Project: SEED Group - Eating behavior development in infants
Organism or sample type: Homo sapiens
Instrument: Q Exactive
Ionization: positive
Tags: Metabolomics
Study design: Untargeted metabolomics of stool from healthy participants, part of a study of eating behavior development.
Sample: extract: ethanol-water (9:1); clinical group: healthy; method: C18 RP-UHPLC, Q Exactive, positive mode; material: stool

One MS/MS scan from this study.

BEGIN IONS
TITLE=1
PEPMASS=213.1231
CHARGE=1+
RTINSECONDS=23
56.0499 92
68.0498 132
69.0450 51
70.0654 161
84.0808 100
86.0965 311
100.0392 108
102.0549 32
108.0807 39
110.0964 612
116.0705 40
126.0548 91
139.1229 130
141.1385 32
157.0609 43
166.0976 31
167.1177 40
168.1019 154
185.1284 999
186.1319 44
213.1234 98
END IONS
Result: Composition C10H17N2O3+; not identified further. May be an in-source fragment.
Peak assignments: 213.1234 C10H17N2O3+ (precursor); 185.1284 C9H17N2O2+; 168.1019 C9H14NO2+; 157.0609 C6H9N2O3+; 139.1229 C8H15N2+; 126.0548 C6H8NO2+; 116.0705 C5H10NO2+; 110.0964 C7H12N+; 100.0392 C4H6NO2+; 86.0965 C5H12N+; 84.0808 C5H10N+; 70.0654 C4H8N+; 69.0450 C3H5N2+; 68.0498 C4H6N+; 56.0499 C3H6N+
